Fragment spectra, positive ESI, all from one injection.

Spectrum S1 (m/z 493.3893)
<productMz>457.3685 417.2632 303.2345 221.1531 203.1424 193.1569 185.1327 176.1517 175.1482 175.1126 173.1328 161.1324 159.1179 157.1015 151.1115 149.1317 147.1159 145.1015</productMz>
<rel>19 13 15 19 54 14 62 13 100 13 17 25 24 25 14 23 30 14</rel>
Tentative composition C30H53O5+. Retention time: 5.3 min.
Peaks:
- 457.3685 = C30H49O3+ loss of 2 H2O
- 221.1531 = C14H21O2+
- 203.1424 = C14H19O+
- 185.1327 = C14H17+
- 175.1482 = C13H19+
- 173.1328 = C13H17+
- 157.1015 = C12H13+

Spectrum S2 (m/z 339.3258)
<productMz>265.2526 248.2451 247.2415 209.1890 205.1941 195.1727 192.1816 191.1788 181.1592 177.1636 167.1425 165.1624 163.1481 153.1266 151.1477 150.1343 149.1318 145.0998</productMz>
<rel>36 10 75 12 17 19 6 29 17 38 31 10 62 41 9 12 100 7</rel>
C22H43O2+; most likely C22H42O2 as [M+H]+. No structure assigned. Retention time: 5.4 min.
Peaks:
- 265.2526 = C18H33O+ loss of C4H10O
- 209.1890 = C14H25O+ loss of C8H18O
- 181.1592 = C12H21O+ loss of C10H22O
- 177.1636 = C13H21+ loss of C9H22O2
- 167.1425 = C11H19O+ loss of C11H24O
- 153.1266 = C10H17O+ loss of C12H26O
- 151.1477 = C11H19+ loss of C11H24O2

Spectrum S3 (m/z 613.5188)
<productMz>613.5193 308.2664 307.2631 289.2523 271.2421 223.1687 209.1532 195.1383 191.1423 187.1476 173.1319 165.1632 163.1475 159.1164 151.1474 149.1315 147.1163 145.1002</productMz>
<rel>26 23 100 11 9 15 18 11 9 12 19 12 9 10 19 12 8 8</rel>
Composition C40H69O4+; not identified further. Retention time: 4.5 min.
Peaks:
- 613.5193 = precursor
- 307.2631 = C20H35O2+
- 289.2523 = C20H33O+
- 271.2421 = C20H31+
- 223.1687 = C14H23O2+
- 209.1532 = C13H21O2+
- 195.1383 = C12H19O2+
- 191.1423 = C13H19O+
- 187.1476 = C14H19+
- 173.1319 = C13H17+
- 165.1632 = C12H21+
- 159.1164 = C12H15+
- 151.1474 = C11H19+

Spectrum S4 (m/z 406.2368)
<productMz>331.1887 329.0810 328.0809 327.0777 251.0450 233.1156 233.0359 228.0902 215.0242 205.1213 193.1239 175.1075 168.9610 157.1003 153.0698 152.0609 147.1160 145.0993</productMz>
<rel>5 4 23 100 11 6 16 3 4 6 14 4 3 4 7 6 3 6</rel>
Unknown. Retention time: 2.1 min.

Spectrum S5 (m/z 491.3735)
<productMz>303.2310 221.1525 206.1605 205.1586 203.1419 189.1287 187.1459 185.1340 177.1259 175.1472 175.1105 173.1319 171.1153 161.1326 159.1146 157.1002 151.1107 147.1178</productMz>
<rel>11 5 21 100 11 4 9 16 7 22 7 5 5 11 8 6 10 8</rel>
Composition C30H51O5+; not identified further. Retention time: 5.2 min.
Peaks:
- 303.2310 = C20H31O2+ loss of C10H20O3
- 221.1525 = C14H21O2+
- 205.1586 = C14H21O+
- 203.1419 = C14H19O+
- 175.1472 = C13H19+
- 175.1105 = C12H15O+
- 173.1319 = C13H17+
- 157.1002 = C12H13+

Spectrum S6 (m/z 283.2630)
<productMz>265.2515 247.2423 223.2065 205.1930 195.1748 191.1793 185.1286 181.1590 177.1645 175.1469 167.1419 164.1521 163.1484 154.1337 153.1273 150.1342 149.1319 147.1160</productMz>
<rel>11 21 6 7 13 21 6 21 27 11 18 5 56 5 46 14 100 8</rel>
C18H35O2+; most likely C18H34O2 as [M+H]+. No structure assigned. Retention time: 3.2 min.
Peaks:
- 265.2515 = C18H33O+ loss of H2O
- 247.2423 = C18H31+ loss of 2 H2O
- 195.1748 = C13H23O+ loss of C5H12O
- 181.1590 = C12H21O+ loss of C6H14O
- 167.1419 = C11H19O+ loss of C7H16O
- 153.1273 = C10H17O+ loss of C8H18O

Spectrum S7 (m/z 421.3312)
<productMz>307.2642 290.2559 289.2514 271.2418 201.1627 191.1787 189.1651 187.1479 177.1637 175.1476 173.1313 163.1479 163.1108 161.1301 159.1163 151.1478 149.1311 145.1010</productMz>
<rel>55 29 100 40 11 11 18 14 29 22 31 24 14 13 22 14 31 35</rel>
C26H44O4, seen as [M+H]+: *OC(CCC)CC(=O)O with * = one 20:3 acyl chain. Retention time: 5.4 min.
Peaks:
- 289.2514 = C20H33O+ loss of C6H12O3
- 271.2418 = C20H31+ loss of C6H14O4
- 201.1627 = C15H21+
- 191.1787 = C14H23+
- 187.1479 = C14H19+
- 177.1637 = C13H21+
- 175.1476 = C13H19+
- 173.1313 = C13H17+
- 163.1108 = C11H15O+
- 159.1163 = C12H15+
- 151.1478 = C11H19+

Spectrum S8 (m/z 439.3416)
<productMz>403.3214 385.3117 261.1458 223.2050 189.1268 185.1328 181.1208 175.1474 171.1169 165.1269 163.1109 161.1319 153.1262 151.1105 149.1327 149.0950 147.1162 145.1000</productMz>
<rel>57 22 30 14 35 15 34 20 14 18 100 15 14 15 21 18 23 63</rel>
Composition C26H47O5+; not identified further. Retention time: 4.5 min.
Peaks:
- 403.3214 = C26H43O3+ loss of 2 H2O
- 223.2050 = C15H27O+
- 189.1268 = C13H17O+
- 185.1328 = C14H17+
- 175.1474 = C13H19+
- 171.1169 = C13H15+
- 165.1269 = C11H17O+
- 163.1109 = C11H15O+
- 153.1262 = C10H17O+
- 149.0950 = C10H13O+

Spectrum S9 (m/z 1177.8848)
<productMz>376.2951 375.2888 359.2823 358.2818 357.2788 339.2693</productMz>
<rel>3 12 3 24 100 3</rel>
Unassigned. Retention time: 1.5 min.

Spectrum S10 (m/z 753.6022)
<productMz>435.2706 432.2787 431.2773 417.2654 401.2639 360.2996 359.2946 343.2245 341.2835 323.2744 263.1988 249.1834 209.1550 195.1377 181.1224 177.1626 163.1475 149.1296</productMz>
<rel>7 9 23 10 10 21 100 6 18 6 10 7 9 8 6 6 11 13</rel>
Composition C48H81O6+; not identified further. Likely class: Steroids and steroid derivatives. Retention time: 2.9 min.
Peaks:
- 431.2773 = C26H39O5+
- 359.2946 = C24H39O2+
- 341.2835 = C24H37O+
- 249.1834 = C16H25O2+
- 195.1377 = C12H19O2+
- 181.1224 = C11H17O2+
- 177.1626 = C13H21+

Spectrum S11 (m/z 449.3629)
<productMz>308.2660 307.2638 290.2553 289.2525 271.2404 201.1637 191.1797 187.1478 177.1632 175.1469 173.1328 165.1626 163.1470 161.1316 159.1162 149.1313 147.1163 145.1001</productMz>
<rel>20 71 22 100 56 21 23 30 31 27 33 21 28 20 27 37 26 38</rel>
*OC(CCCCC)CC(=O)O with * = one 20:3 acyl chain, C28H48O4, [M+H]+ (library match). Retention time: 5.8 min.
Peaks:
- 307.2638 = C20H35O2+ loss of C8H14O2
- 289.2525 = C20H33O+ loss of C8H16O3
- 271.2404 = C20H31+ loss of C8H18O4
- 201.1637 = C15H21+
- 191.1797 = C14H23+
- 187.1478 = C14H19+
- 177.1632 = C13H21+
- 175.1469 = C13H19+
- 173.1328 = C13H17+
- 165.1626 = C12H21+
- 159.1162 = C12H15+

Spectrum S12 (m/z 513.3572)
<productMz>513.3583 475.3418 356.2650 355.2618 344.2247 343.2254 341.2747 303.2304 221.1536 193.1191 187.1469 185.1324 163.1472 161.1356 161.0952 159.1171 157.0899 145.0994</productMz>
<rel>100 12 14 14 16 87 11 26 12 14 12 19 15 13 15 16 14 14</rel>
Composition C32H49O5+; not identified further. Retention time: 5.1 min.
Peaks:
- 513.3583 = precursor
- 475.3418 = C29H47O5+ loss of C3H2
- 355.2618 = C24H35O2+ loss of C8H14O3
- 343.2254 = C22H31O3+ loss of C10H18O2
- 303.2304 = C20H31O2+
- 221.1536 = C14H21O2+
- 187.1469 = C14H19+
- 185.1324 = C14H17+
- 161.0952 = C11H13O+
- 159.1171 = C12H15+

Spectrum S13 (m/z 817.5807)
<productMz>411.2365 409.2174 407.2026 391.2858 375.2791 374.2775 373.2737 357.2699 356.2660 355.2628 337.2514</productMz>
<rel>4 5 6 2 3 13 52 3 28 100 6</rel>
Composition C48H81O10+; not identified further. Retention time: 0.4 min.
Structure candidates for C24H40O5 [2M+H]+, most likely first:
- cholic acid, CC(CCC(=O)O)C1CCC2C3C(O)CC4CC(O)CCC4(C)C3CC(O)C12C: 0.30
- none of these: 0.70
Peaks:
- 411.2365 = C22H35O7+
- 373.2737 = C24H37O3+
- 355.2628 = C24H35O2+
- 337.2514 = C24H33O+

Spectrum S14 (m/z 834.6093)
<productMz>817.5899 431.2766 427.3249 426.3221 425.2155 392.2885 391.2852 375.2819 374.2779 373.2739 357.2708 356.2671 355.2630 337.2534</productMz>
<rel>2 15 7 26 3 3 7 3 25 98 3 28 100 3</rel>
Composition C48H84NO10+; not identified further. Retention time: 1.0 min.
Peaks:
- 431.2766 = C26H39O5+
- 426.3221 = C24H44NO5+
- 391.2852 = C24H39O4+
- 373.2739 = C24H37O3+
- 355.2630 = C24H35O2+

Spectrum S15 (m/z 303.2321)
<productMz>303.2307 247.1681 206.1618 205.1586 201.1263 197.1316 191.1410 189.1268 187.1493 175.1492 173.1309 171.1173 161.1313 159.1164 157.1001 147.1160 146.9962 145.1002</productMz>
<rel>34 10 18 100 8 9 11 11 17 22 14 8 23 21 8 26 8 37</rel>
Composition C20H31O2+; not identified further. Retention time: 3.1 min.
Peaks:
- 303.2307 = precursor
- 247.1681 = C16H23O2+ loss of C4H8
- 205.1586 = C14H21O+ loss of C6H10O
- 201.1263 = C14H17O+ loss of C6H14O
- 189.1268 = C13H17O+ loss of C7H14O
- 171.1173 = C13H15+ loss of C7H16O2
- 159.1164 = C12H15+ loss of C8H16O2
- 157.1001 = C12H13+ loss of C8H18O2

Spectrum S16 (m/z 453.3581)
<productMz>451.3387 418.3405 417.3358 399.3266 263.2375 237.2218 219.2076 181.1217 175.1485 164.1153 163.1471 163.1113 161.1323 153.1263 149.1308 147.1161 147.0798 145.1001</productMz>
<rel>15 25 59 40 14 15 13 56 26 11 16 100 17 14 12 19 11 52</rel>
C27H49O5+; most likely C27H48O5 as [M+H]+. No structure assigned. Retention time: 4.8 min.
Peaks:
- 417.3358 = C27H45O3+ loss of 2 H2O
- 399.3266 = C27H43O2+ loss of 3 H2O
- 263.2375 = C18H31O+ loss of C9H18O4
- 237.2218 = C16H29O+
- 181.1217 = C11H17O2+
- 175.1485 = C13H19+
- 163.1113 = C11H15O+
- 153.1263 = C10H17O+
- 147.0798 = C10H11O+

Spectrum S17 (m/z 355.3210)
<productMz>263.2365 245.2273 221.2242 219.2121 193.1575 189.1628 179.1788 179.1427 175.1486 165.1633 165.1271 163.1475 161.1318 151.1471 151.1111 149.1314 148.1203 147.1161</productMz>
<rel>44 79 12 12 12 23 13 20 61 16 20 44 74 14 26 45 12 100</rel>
C22H43O3+; most likely C22H42O3 as [M+H]+. No structure assigned. Retention time: 5.0 min.
Peaks:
- 193.1575 = C13H21O+ loss of C9H22O2
- 189.1628 = C14H21+ loss of C8H22O3
- 179.1788 = C13H23+ loss of C9H20O3
- 179.1427 = C12H19O+ loss of C10H24O2
- 175.1486 = C13H19+ loss of C9H24O3
- 165.1633 = C12H21+ loss of C10H22O3
- 165.1271 = C11H17O+ loss of C11H26O2
- 151.1471 = C11H19+

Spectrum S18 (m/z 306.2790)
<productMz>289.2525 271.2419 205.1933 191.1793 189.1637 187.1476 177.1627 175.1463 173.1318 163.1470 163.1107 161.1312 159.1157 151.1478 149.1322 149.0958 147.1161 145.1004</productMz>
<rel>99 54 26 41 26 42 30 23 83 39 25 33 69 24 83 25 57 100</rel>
Composition C20H36NO+; not identified further. Retention time: 4.0 min.
Peaks:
- 289.2525 = C20H33O+ loss of NH3
- 271.2419 = C20H31+ loss of H2O + NH3
- 191.1793 = C14H23+ loss of C6H13NO
- 189.1637 = C14H21+ loss of C6H15NO
- 177.1627 = C13H21+ loss of C7H15NO
- 163.1107 = C11H15O+ loss of C9H21N
- 159.1157 = C12H15+ loss of C8H21NO
- 151.1478 = C11H19+ loss of C9H17NO
- 149.0958 = C10H13O+ loss of C10H23N

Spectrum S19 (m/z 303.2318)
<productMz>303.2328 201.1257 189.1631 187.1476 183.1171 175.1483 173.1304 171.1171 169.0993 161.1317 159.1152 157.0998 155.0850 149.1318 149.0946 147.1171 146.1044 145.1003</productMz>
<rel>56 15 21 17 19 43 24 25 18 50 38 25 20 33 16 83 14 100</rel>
Composition C20H31O2+; not identified further. Retention time: 3.9 min.
Peaks:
- 303.2328 = precursor
- 189.1631 = C14H21+ loss of C6H10O2
- 187.1476 = C14H19+ loss of C6H12O2
- 175.1483 = C13H19+ loss of C7H12O2
- 171.1171 = C13H15+ loss of C7H16O2
- 155.0850 = C12H11+ loss of C8H20O2

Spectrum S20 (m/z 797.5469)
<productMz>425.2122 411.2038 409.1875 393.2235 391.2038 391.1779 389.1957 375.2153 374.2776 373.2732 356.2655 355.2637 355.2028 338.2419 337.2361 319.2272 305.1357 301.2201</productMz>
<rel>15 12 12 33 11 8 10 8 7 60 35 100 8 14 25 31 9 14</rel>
Not annotated. Retention time: 0.7 min.

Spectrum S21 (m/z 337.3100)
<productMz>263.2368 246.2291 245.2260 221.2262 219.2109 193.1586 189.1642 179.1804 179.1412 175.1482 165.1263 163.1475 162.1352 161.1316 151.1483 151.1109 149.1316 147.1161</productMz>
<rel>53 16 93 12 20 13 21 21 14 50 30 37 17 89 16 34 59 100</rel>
C22H41O2+; most likely C22H40O2 as [M+H]+. No structure assigned. Likely class: Fatty Acyls. Retention time: 5.0 min.
Peaks:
- 263.2368 = C18H31O+ loss of C4H10O
- 221.2262 = C16H29+ loss of C6H12O2
- 219.2109 = C16H27+ loss of C6H14O2
- 193.1586 = C13H21O+ loss of C9H20O
- 175.1482 = C13H19+ loss of C9H22O2
- 165.1263 = C11H17O+ loss of C11H24O
- 151.1483 = C11H19+ loss of C11H22O2

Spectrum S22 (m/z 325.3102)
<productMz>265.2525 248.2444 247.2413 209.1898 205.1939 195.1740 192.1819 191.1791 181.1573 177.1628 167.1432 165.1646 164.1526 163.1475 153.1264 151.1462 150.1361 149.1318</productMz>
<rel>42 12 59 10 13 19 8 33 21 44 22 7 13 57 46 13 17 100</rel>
C21H41O2+; most likely C21H40O2 as [M+H]+. No structure assigned. Retention time: 5.0 min.
Peaks:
- 265.2525 = C18H33O+ loss of C3H8O
- 247.2413 = C18H31+ loss of C3H10O2
- 209.1898 = C14H25O+ loss of C7H16O
- 195.1740 = C13H23O+ loss of C8H18O
- 177.1628 = C13H21+ loss of C8H20O2
- 167.1432 = C11H19O+ loss of C10H22O
- 153.1264 = C10H17O+ loss of C11H24O

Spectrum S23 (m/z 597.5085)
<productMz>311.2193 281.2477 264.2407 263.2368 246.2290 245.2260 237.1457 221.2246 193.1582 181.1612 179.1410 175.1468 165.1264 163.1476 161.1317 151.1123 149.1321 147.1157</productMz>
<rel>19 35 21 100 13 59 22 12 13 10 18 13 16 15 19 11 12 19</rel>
Composition C36H69O6+; not identified further. Retention time: 2.7 min.
Peaks:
- 281.2477 = C18H33O2+
- 263.2368 = C18H31O+
- 245.2260 = C18H29+
- 193.1582 = C13H21O+
- 165.1264 = C11H17O+

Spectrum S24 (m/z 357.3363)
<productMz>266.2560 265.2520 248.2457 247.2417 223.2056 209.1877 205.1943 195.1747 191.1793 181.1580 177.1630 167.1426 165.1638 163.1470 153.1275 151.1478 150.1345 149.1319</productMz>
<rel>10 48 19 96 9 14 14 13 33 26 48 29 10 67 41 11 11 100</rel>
C22H45O3+; most likely C22H44O3 as [M+H]+. No structure assigned. Likely class: Fatty Acyls. Retention time: 5.4 min.
Peaks:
- 195.1747 = C13H23O+ loss of C9H22O2
- 191.1793 = C14H23+ loss of C8H22O3
- 181.1580 = C12H21O+ loss of C10H24O2
- 177.1630 = C13H21+ loss of C9H24O3
- 167.1426 = C11H19O+ loss of C11H26O2
- 165.1638 = C12H21+ loss of C10H24O3
- 153.1275 = C10H17O+
- 151.1478 = C11H19+

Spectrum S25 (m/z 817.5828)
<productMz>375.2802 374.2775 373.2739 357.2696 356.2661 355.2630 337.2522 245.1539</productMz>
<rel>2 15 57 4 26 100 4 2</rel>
Composition C48H81O10+; not identified further. Retention time: 0.9 min.
Peaks:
- 373.2739 = C24H37O3+
- 355.2630 = C24H35O2+
- 337.2522 = C24H33O+

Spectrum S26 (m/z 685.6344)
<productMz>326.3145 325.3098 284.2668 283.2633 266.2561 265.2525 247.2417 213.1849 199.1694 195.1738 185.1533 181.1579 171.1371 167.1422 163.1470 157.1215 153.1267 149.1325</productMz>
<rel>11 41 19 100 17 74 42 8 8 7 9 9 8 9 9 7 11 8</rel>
Composition C42H85O6+; not identified further. Likely class: Fatty Acyls. Retention time: 5.0 min.
Peaks:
- 325.3098 = C21H41O2+
- 283.2633 = C18H35O2+
- 265.2525 = C18H33O+
- 247.2417 = C18H31+
- 213.1849 = C13H25O2+
- 199.1694 = C12H23O2+
- 195.1738 = C13H23O+
- 185.1533 = C11H21O2+
- 181.1579 = C12H21O+
- 171.1371 = C10H19O2+
- 167.1422 = C11H19O+
- 157.1215 = C9H17O2+
- 153.1267 = C10H17O+

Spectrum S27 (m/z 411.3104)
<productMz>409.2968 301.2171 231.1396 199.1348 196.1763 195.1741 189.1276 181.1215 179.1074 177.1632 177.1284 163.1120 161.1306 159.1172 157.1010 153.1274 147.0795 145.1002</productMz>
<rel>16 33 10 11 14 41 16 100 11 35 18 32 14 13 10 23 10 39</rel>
Composition C24H43O5+; not identified further. Retention time: 4.4 min.
Peaks:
- 195.1741 = C13H23O+
- 189.1276 = C13H17O+
- 181.1215 = C11H17O2+
- 177.1632 = C13H21+
- 163.1120 = C11H15O+
- 159.1172 = C12H15+
- 157.1010 = C12H13+
- 153.1274 = C10H17O+
- 147.0795 = C10H11O+

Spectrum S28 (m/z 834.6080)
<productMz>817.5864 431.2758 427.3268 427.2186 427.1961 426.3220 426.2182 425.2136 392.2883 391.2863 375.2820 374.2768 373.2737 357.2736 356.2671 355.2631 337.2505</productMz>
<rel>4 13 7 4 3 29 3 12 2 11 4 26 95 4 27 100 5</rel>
Composition C48H84NO10+; not identified further. Retention time: 0.4 min.
Peaks:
- 426.3220 = C24H44NO5+
- 391.2863 = C27H37NO+•
- 373.2737 = C24H37O3+
- 355.2631 = C24H35O2+

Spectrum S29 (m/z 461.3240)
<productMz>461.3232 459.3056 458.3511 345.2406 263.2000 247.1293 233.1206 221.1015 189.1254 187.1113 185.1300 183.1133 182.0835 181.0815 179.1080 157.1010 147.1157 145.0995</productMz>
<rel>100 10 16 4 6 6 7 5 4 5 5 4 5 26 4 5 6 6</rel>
Unknown. Retention time: 4.4 min.

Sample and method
Acquired on: maXis
Sample metadata: method: LC-MS/MS, maXis Q-ToF, positive mode; material: synthetic acyl ester mixture with fatty acid C20:3; run type: standard
Data set: Synthetic mixtures of acyl esters
